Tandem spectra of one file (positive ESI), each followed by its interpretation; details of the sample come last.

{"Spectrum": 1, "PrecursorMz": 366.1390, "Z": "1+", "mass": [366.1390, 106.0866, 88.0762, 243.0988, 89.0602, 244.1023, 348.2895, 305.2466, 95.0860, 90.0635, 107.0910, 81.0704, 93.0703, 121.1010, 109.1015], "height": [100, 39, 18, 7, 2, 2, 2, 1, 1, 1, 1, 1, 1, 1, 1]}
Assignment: Precursor ion composition C14H24NO10+; no structure assigned. tR 321 s.
Assigned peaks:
- 366.1390: C14H24NO10+ precursor
- 106.0866: C4H12NO2+
- 89.0602: C4H9O2+
- 88.0762: C4H10NO+

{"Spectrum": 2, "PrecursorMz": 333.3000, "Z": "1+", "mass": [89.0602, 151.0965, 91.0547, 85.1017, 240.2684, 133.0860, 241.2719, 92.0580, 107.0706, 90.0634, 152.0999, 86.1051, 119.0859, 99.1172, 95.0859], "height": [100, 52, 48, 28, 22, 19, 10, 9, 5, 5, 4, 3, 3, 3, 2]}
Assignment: Composition C19H41O4+; not identified further. Estimated probability 1.00. tR 337 s.
Assigned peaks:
- 151.0965: C6H15O4+
- 107.0706: C4H11O3+
- 91.0547: C7H7+
- 85.1017: C6H13+

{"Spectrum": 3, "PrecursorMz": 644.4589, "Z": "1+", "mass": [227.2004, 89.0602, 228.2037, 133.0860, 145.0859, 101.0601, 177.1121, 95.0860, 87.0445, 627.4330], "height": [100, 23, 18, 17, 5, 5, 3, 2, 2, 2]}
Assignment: Ion C31H66NO12+, likely [M+NH4]+ of C31H62O12; structure open. Estimated probability 0.99. tR 316 s.
Assigned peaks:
- 227.2004: C14H27O2+
- 145.0859: C7H13O3+
- 133.0860: C6H13O3+
- 101.0601: C5H9O2+
- 89.0602: C4H9O2+
Candidates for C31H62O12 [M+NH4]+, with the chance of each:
- CCCCCCCCCCCC(=O)OCCOCCOCCOCCOCCOCCOCCOCCOCC(O)CO (0.21)
- CCCCCCCCCCCC(=O)OCCOCCOCCOCCOCC(O)COCCOCCOCCOCCO (in silico) (0.06)
- CCCCCCCCCCCC(=O)OCCOCC(O)COCCOCCOCCOCCOCCOCCOCCO (in silico) (0.05)
- other (0.68)

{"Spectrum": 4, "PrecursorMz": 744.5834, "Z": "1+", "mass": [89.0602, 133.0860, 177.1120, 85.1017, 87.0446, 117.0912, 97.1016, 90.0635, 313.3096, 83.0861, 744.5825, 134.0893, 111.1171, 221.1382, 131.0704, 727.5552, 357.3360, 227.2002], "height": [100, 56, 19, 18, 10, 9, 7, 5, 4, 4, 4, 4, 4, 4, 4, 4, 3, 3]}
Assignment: Ion C38H82NO12+, likely [M+NH4]+ of C38H78O12; structure open. Estimated probability 0.96. tR 358 s.
Assigned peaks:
- 744.5825: C38H82NO12+ precursor
- 313.3096: C20H41O2+
- 177.1120: C8H17O4+
- 133.0860: C6H13O3+
- 117.0912: C6H13O2+
- 97.1016: C7H13+
- 89.0602: C4H9O2+
- 87.0446: C4H7O2+
- 85.1017: C6H13+
- 83.0861: C6H11+
Candidates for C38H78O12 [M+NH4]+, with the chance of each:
- CCCCCCCCCCCCCCCCOCCOCCOCCOCCOCCOCCOCCOCCOCCOCCOCCO (0.44)
- other (0.56)

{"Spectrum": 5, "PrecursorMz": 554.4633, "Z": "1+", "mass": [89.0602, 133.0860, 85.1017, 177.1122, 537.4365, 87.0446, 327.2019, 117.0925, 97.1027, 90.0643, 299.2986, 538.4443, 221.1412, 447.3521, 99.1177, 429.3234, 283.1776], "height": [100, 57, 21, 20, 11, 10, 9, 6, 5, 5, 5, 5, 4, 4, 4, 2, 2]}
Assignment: Ion C29H64NO8+, likely [M+NH4]+ of C29H60O8; structure open. Estimated probability 0.99. tR 386 s.
Assigned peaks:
- 537.4365: C29H61O8+ (loss of NH3)
- 327.2019: C14H31O8+
- 87.0446: C4H7O2+
- 85.1017: C6H13+
Candidates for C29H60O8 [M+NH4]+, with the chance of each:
- CCCCCCCCCCCCCCCOCCOCCOCCOCCOCCOCCOCCO (0.48)
- other (0.52)

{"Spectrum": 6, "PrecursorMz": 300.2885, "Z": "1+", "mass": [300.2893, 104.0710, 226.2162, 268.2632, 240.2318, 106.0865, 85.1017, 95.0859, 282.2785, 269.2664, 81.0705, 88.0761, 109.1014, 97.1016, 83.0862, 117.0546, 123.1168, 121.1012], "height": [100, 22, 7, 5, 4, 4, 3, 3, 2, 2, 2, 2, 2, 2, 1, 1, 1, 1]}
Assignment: Composition C18H38NO2+; not identified further. Estimated probability 1.00. tR 304 s.
Assigned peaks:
- 300.2893: C18H38NO2+ precursor
- 282.2785: C18H36NO+ (loss of H2O)
- 268.2632: C17H34NO+ (loss of CH4O)
- 240.2318: C15H30NO+ (loss of C3H8O)
- 226.2162: C14H28NO+ (loss of C4H10O)
- 123.1168: C9H15+
- 121.1012: C9H13+
- 109.1014: C8H13+
- 106.0865: C4H12NO2+
- 104.0710: C4H10NO2+
- 97.1016: C7H13+
- 95.0859: C7H11+
- 88.0761: C4H10NO+
- 85.1017: C6H13+
- 83.0862: C6H11+
- 81.0705: C6H9+

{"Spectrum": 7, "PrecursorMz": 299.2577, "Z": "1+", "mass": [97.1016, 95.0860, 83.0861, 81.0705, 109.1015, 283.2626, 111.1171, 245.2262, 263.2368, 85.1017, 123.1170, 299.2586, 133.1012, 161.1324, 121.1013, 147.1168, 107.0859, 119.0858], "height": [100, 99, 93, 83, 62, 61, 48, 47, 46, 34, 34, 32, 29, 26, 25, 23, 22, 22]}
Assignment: Composition C18H35O3+; not identified further. Possibly formed in the source. Estimated probability 1.00. tR 335 s.
Assigned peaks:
- 299.2586: C18H35O3+ precursor
- 263.2368: C18H31O+ (loss of 2 H2O)
- 245.2262: C18H29+ (loss of 3 H2O)
- 161.1324: C12H17+
- 147.1168: C11H15+
- 133.1012: C10H13+
- 123.1170: C9H15+
- 121.1013: C9H13+
- 119.0858: C9H11+
- 111.1171: C8H15+
- 109.1015: C8H13+
- 107.0859: C8H11+
- 97.1016: C7H13+
- 95.0860: C7H11+
- 85.1017: C6H13+
- 83.0861: C6H11+
- 81.0705: C6H9+

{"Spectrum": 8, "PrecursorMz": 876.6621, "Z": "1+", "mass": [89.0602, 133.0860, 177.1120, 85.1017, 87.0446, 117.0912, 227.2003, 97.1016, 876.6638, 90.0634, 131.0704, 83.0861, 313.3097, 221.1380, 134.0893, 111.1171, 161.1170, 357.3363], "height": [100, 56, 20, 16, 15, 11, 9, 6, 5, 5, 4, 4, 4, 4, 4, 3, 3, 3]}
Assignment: Ion C44H94NO15+, likely [M+NH4]+ of C44H90O15; structure open. Estimated probability 0.96. tR 356 s.
Assigned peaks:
- 876.6638: C44H94NO15+ precursor
- 313.3097: C20H41O2+
- 227.2003: C14H27O2+
- 177.1120: C8H17O4+
- 133.0860: C6H13O3+
- 131.0704: C6H11O3+
- 117.0912: C6H13O2+
- 97.1016: C7H13+
- 89.0602: C4H9O2+
- 87.0446: C4H7O2+
- 85.1017: C6H13+
- 83.0861: C6H11+
Candidates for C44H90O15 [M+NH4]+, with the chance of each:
- CCCCCCCCCCCCCCCCOCCOCCOCCOCCOCCOCCOCCOCCOCCOCCOCCOCCOCCOCCO (0.43)
- other (0.57)

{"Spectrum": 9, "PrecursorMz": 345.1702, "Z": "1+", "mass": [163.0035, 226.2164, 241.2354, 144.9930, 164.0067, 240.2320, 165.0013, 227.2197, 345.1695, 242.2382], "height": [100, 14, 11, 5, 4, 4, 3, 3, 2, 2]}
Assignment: Ion C15H30NaO5S+, likely [M+Na]+ of C15H30O5S; structure open. Estimated probability 0.98. tR 298 s.
Assigned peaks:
- 345.1695: C15H30NaO5S+ precursor
- 144.9930: C3H6NaO3S+
Candidates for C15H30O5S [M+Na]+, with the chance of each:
- 1-dodecanoyloxypropane-1-sulfonic acid, CCCCCCCCCCCC(=O)OC(CC)S(=O)(=O)O (0.06)
- 2-hydroxypropylsulfonyl dodecanoate, CCCCCCCCCCCC(=O)OS(=O)(=O)CC(C)O (0.04)
- other (0.90)

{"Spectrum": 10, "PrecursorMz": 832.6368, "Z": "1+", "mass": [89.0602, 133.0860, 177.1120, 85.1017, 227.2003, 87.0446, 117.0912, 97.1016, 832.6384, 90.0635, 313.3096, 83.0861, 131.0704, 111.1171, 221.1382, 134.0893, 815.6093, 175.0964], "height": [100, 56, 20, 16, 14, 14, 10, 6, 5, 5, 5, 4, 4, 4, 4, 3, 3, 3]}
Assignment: Ion C42H90NO14+, likely [M+NH4]+ of C42H86O14; structure open. Estimated probability 0.96. tR 357 s.
Assigned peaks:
- 832.6384: C42H90NO14+ precursor
- 313.3096: C20H41O2+
- 227.2003: C14H27O2+
- 177.1120: C8H17O4+
- 133.0860: C6H13O3+
- 117.0912: C6H13O2+
- 97.1016: C7H13+
- 89.0602: C4H9O2+
- 87.0446: C4H7O2+
- 85.1017: C6H13+
- 83.0861: C6H11+
Candidates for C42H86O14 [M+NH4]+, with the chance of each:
- CCCCCCCCCCCCCCCCOCCOCCOCCOCCOCCOCCOCCOCCOCCOCCOCCOCCOCCO (0.30)
- other (0.70)

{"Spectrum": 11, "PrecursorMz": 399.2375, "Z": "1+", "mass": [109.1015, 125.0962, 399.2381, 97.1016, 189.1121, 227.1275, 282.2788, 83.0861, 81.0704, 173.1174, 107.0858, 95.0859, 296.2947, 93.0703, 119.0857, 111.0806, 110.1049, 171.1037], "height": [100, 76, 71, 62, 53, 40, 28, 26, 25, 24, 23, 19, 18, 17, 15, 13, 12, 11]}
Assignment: Composition C21H35O7+; not identified further. Possibly formed in the source. Estimated probability 0.94. tR 306 s.
Assigned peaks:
- 399.2381: C21H35O7+ precursor
- 227.1275: C12H19O4+
- 189.1121: C9H17O4+
- 173.1174: C9H17O3+
- 125.0962: C8H13O+
- 119.0857: C9H11+
- 111.0806: C7H11O+
- 109.1015: C8H13+
- 107.0858: C8H11+
- 97.1016: C7H13+
- 95.0859: C7H11+
- 93.0703: C7H9+
- 83.0861: C6H11+
- 81.0704: C6H9+

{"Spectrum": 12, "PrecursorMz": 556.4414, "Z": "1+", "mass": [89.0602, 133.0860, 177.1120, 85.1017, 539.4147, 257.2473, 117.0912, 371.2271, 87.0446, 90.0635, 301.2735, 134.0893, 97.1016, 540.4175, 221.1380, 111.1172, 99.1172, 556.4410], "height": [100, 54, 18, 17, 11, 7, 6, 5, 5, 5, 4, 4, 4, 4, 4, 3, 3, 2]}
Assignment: Composition C28H62NO9+; not identified further. Class: Organooxygen compounds. Estimated probability 1.00. tR 326 s.
Assigned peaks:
- 556.4410: C28H62NO9+ precursor
- 539.4147: C28H59O9+ (loss of NH3)
- 371.2271: C16H35O9+
- 301.2735: C18H37O3+
- 257.2473: C16H33O2+
- 177.1120: C8H17O4+
- 133.0860: C6H13O3+
- 117.0912: C6H13O2+
- 89.0602: C4H9O2+
- 87.0446: C4H7O2+
- 85.1017: C6H13+

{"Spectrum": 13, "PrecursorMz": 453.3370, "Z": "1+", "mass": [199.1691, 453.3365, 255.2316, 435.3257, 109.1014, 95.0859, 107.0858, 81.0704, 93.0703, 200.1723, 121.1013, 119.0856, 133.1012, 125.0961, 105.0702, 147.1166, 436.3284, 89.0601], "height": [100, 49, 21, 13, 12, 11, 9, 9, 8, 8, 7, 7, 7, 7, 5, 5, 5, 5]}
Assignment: Composition C30H45O3+; not identified further. Estimated probability 0.98. tR 307 s.
Assigned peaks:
- 453.3365: C30H45O3+ precursor
- 435.3257: C30H43O2+ (loss of H2O)
- 255.2316: C16H31O2+
- 199.1691: C12H23O2+
- 147.1166: C11H15+
- 133.1012: C10H13+
- 125.0961: C8H13O+
- 121.1013: C9H13+
- 119.0856: C9H11+
- 109.1014: C8H13+
- 107.0858: C8H11+
- 105.0702: C8H9+
- 95.0859: C7H11+
- 93.0703: C7H9+
- 81.0704: C6H9+

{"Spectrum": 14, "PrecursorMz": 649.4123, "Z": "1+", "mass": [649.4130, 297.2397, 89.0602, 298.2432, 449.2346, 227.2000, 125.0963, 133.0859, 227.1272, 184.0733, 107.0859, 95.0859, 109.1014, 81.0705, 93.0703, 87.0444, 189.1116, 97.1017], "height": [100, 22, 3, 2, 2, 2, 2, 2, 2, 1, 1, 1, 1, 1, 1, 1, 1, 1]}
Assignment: Ion C31H62NaO12+, likely [M+Na]+ of C31H62O12; structure open. Another ion of the same compound would help confirm this. Estimated probability 0.92. tR 314 s.
Assigned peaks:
- 649.4130: C31H62NaO12+ precursor
- 449.2346: C19H38NaO10+
- 297.2397: C16H34NaO3+
- 227.2000: C14H27O2+
- 227.1272: C12H19O4+
- 133.0859: C6H13O3+
- 125.0963: C8H13O+
- 109.1014: C8H13+
- 107.0859: C8H11+
- 95.0859: C7H11+
- 93.0703: C7H9+
- 89.0602: C4H9O2+
- 87.0444: C4H7O2+
- 81.0705: C6H9+

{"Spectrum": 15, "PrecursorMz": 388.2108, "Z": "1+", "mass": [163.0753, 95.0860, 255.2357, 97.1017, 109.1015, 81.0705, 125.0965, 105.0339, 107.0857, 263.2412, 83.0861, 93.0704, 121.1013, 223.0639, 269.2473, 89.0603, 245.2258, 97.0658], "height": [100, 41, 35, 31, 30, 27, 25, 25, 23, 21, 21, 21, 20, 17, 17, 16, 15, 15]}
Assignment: Composition C22H30NO5+; not identified further. Estimated probability 0.98. tR 323 s.
Assigned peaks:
- 163.0753: C10H11O2+
- 125.0965: C8H13O+
- 121.1013: C9H13+
- 109.1015: C8H13+
- 107.0857: C8H11+
- 105.0339: C7H5O+
- 97.1017: C7H13+
- 97.0658: C6H9O+
- 95.0860: C7H11+
- 93.0704: C7H9+
- 83.0861: C6H11+
- 81.0705: C6H9+

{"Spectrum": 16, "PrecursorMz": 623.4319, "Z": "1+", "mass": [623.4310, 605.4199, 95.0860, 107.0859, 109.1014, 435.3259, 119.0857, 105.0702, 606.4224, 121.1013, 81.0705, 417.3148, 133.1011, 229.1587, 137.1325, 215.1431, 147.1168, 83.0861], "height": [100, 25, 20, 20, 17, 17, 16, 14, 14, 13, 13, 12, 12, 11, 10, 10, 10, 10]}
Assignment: Composition C39H59O6+; not identified further. Estimated probability 0.97. tR 332 s.
Assigned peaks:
- 623.4310: C39H59O6+ precursor
- 605.4199: C39H57O5+ (loss of H2O)
- 435.3259: C30H43O2+
- 417.3148: C30H41O+
- 229.1587: C16H21O+
- 215.1431: C15H19O+
- 147.1168: C11H15+
- 137.1325: C10H17+
- 133.1011: C10H13+
- 121.1013: C9H13+
- 119.0857: C9H11+
- 109.1014: C8H13+
- 107.0859: C8H11+
- 105.0702: C8H9+
- 95.0860: C7H11+
- 83.0861: C6H11+
- 81.0705: C6H9+

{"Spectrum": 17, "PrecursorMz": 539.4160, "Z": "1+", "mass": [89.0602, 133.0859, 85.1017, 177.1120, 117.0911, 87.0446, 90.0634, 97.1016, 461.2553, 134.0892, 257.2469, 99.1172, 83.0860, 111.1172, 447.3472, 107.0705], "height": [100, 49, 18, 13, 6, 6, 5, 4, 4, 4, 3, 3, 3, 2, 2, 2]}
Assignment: Ion C28H59O9+, likely [M+H]+ of C28H58O9; structure open. Estimated probability 0.91. tR 328 s.
Assigned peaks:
- 177.1120: C8H17O4+
- 133.0859: C6H13O3+
- 117.0911: C6H13O2+
- 89.0602: C4H9O2+
- 87.0446: C4H7O2+
- 85.1017: C6H13+
Candidates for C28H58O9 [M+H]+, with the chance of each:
- Octaethylene glycol monododecyl ether, CCCCCCCCCCCCOCCOCCOCCOCCOCCOCCOCCOCCO (0.47)
- CC(C)CC(C)CC(CC(C)C)OCCOCCOCCOCCOCCOCCOCCOCCO (0.05)
- other (0.48)

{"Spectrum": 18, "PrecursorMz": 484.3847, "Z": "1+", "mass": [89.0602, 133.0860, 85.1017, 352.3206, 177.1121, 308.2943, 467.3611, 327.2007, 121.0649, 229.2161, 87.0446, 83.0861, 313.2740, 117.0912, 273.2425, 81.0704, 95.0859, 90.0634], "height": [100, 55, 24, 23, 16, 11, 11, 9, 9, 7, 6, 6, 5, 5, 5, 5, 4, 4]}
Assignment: Composition C24H54NO8+; not identified further. Class: Organooxygen compounds. Estimated probability 1.00. tR 315 s.
Assigned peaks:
- 352.3206: C22H42NO2+
- 327.2007: C14H31O8+
- 229.2161: C14H29O2+
- 177.1121: C8H17O4+
- 133.0860: C6H13O3+
- 121.0649: C8H9O+
- 117.0912: C6H13O2+
- 95.0859: C7H11+
- 89.0602: C4H9O2+
- 87.0446: C4H7O2+
- 85.1017: C6H13+
- 83.0861: C6H11+
- 81.0704: C6H9+

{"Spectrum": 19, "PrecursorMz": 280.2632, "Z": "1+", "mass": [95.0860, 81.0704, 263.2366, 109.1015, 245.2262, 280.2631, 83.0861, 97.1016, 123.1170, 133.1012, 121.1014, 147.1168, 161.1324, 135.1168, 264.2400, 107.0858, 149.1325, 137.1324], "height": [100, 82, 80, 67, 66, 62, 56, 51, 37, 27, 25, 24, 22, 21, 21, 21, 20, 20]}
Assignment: Composition C18H34NO+; not identified further. Estimated probability 0.99. tR 335 s.
Assigned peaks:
- 280.2631: C18H34NO+ precursor
- 263.2366: C18H31O+ (loss of NH3)
- 245.2262: C18H29+ (loss of H2O + NH3)
- 149.1325: C11H17+
- 147.1168: C11H15+
- 137.1324: C10H17+
- 135.1168: C10H15+
- 133.1012: C10H13+
- 123.1170: C9H15+
- 121.1014: C9H13+
- 109.1015: C8H13+
- 107.0858: C8H11+
- 97.1016: C7H13+
- 95.0860: C7H11+
- 83.0861: C6H11+
- 81.0704: C6H9+

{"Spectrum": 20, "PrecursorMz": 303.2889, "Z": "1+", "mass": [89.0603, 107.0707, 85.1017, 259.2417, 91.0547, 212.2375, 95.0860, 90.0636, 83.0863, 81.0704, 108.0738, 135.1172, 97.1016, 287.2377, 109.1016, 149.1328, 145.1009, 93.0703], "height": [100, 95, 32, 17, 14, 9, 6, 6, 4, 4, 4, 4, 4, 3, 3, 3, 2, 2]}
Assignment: Ion C18H39O3+, likely [M+H]+ of C18H38O3; structure open. Estimated probability 0.95. tR 350 s.
Assigned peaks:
- 107.0707: C4H11O3+
- 95.0860: C7H11+
- 85.1017: C6H13+
- 83.0863: C6H11+
- 81.0704: C6H9+
Candidates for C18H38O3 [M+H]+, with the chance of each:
- 2-(2-tetradecoxyethoxy)ethanol, CCCCCCCCCCCCCCOCCOCCO (0.52)
- other (0.48)

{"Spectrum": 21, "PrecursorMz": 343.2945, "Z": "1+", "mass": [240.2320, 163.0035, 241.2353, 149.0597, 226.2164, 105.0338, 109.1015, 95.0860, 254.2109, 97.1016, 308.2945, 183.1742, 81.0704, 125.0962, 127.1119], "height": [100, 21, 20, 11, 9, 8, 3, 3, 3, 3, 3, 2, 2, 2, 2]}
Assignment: Composition C19H39N2O3+; not identified further. Estimated probability 1.00. tR 302 s.
Assigned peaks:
- 240.2320: C15H30NO+
- 226.2164: C14H28NO+
- 149.0597: C9H9O2+
- 105.0338: C7H5O+

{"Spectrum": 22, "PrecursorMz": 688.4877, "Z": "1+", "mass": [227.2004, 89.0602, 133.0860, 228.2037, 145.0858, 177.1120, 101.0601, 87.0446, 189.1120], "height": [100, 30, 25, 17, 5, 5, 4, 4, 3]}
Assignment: Ion C33H70NO13+, likely [M+NH4]+ of C33H66O13; structure open. Estimated probability 0.99. tR 313 s.
Assigned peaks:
- 227.2004: C14H27O2+
- 177.1120: C8H17O4+
- 145.0858: C7H13O3+
- 133.0860: C6H13O3+
- 101.0601: C5H9O2+
- 89.0602: C4H9O2+
Candidates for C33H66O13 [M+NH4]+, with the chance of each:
- CCCCCCCCCCCC(=O)OCCOCCOCCOCCOCCOCC(O)COCCOCCOCCOCCO (in silico) (0.09)
- CCCCCCCCCCCC(=O)OCCOCCOCCOCCOCCOCCOCCOCCOCCOCC(O)CO (in silico) (0.05)
- other (0.86)

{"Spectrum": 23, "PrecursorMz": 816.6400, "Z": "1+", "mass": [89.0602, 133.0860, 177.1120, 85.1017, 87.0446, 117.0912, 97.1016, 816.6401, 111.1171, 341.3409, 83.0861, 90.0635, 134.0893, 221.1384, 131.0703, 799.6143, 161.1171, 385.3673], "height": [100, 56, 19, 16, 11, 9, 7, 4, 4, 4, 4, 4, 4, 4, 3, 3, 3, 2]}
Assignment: Ion C42H90NO13+, likely [M+NH4]+ of C42H86O13; structure open. Class: Organooxygen compounds. Estimated probability 0.97. tR 376 s.
Assigned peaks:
- 816.6401: C42H90NO13+ precursor
- 341.3409: C22H45O2+
- 177.1120: C8H17O4+
- 133.0860: C6H13O3+
- 117.0912: C6H13O2+
- 111.1171: C8H15+
- 97.1016: C7H13+
- 89.0602: C4H9O2+
- 87.0446: C4H7O2+
- 85.1017: C6H13+
- 83.0861: C6H11+
Candidates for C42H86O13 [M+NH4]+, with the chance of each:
- CCCCCCCCCCCCCCCCCCOCCOCCOCCOCCOCCOCCOCCOCCOCCOCCOCCOCCO (0.30)
- other (0.70)

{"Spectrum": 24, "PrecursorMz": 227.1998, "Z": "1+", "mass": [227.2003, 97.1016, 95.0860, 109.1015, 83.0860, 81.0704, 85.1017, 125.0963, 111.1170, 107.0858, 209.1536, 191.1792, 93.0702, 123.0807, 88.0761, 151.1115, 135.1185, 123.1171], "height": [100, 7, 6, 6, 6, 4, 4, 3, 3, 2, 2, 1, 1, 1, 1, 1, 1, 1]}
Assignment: Composition C14H27O2+; not identified further. Estimated probability 1.00. tR 325 s.
Assigned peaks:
- 227.2003: C14H27O2+ precursor
- 191.1792: C14H23+ (loss of 2 H2O)
- 125.0963: C8H13O+
- 123.1171: C9H15+
- 123.0807: C8H11O+
- 111.1170: C8H15+
- 109.1015: C8H13+
- 107.0858: C8H11+
- 97.1016: C7H13+
- 95.0860: C7H11+
- 93.0702: C7H9+
- 85.1017: C6H13+
- 83.0860: C6H11+
- 81.0704: C6H9+

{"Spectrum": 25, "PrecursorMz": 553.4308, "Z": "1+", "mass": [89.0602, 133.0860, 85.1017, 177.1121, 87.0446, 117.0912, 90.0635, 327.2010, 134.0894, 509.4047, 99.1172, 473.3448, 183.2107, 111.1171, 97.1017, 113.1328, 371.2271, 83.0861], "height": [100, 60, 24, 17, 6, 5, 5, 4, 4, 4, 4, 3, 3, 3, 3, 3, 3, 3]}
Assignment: Ion C29H61O9+, likely [M+H]+ of C29H60O9; structure open. Class: Organooxygen compounds. Estimated probability 0.93. tR 335 s.
Assigned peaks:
- 327.2010: C14H31O8+
- 177.1121: C8H17O4+
- 133.0860: C6H13O3+
- 117.0912: C6H13O2+
- 89.0602: C4H9O2+
- 87.0446: C4H7O2+
- 85.1017: C6H13+
Candidates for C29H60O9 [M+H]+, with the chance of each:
- CCCCCCCCCCCCCOCCOCCOCCOCCOCCOCCOCCOCCO (0.36)
- CC(C)CCCCCCCCCCOCCOCCOCCOCCOCCOCCOCCOCCO (0.05)
- other (0.59)

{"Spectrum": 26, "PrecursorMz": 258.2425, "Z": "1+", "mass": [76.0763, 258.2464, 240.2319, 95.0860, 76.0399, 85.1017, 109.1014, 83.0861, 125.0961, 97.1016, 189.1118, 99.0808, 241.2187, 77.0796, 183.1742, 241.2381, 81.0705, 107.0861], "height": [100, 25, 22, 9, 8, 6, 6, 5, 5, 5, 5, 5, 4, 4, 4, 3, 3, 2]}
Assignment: Level 3: C15H31NO2 | [M+H]+ | Lauric isopropanolamide or isomer | C(=O)(CCCCCCCCCCC)NCC(C)O Chain, branch and double-bond positions are not determined. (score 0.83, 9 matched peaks). tR 305 s.
Assigned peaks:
- 240.2319: C15H30NO+ (loss of H2O)
- 183.1742: C12H23O+ (loss of C3H9NO)
- 109.1014: C8H13+
- 97.1016: C7H13+
- 95.0860: C7H11+
- 85.1017: C6H13+
- 83.0861: C6H11+
- 81.0705: C6H9+
- 76.0763: C3H10NO+

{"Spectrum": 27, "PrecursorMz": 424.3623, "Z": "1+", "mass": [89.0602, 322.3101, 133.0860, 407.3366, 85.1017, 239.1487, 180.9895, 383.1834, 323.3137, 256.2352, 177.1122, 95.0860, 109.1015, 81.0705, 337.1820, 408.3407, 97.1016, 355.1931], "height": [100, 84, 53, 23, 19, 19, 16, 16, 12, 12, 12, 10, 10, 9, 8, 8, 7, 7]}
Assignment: Composition C22H50NO6+; not identified further. Estimated probability 1.00. tR 339 s.
Assigned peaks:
- 407.3366: C22H47O6+ (loss of NH3)
- 322.3101: C21H40NO+
- 239.1487: C10H23O6+
- 109.1015: C8H13+
- 97.1016: C7H13+
- 95.0860: C7H11+
- 85.1017: C6H13+
- 81.0705: C6H9+

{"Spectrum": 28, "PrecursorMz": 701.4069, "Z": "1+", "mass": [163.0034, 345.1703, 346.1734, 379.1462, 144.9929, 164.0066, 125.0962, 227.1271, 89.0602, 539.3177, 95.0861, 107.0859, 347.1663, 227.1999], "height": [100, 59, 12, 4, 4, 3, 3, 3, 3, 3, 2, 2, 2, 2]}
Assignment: Unassigned. tR 299 s.

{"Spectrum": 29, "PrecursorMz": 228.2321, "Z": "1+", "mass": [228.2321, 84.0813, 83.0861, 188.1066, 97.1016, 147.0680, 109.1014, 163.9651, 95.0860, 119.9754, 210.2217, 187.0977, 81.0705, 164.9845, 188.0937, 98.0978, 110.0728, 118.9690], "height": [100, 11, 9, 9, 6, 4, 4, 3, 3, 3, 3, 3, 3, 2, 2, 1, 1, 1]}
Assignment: Ion C14H30NO+, likely [M+H]+ of C14H29NO; structure open. Estimated probability 0.96. tR 345 s.
Assigned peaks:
- 228.2321: C14H30NO+ precursor
- 210.2217: C14H28N+ (loss of H2O)
- 109.1014: C8H13+
- 97.1016: C7H13+
- 95.0860: C7H11+
- 84.0813: C5H10N+
- 83.0861: C6H11+
- 81.0705: C6H9+
Candidates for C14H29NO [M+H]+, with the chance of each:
- N-tetradecylidenehydroxylamine, CCCCCCCCCCCCCC=NO (0.19)
- other (0.81)

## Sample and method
Sample origin: Homo sapiens
MS platform: Q Exactive
Preparation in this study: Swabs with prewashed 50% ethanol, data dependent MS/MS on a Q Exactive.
Extract: 50% ethanol swab
Material: skin or object surface swab
Title: MS Group 4 Person 4.1 through 4.4
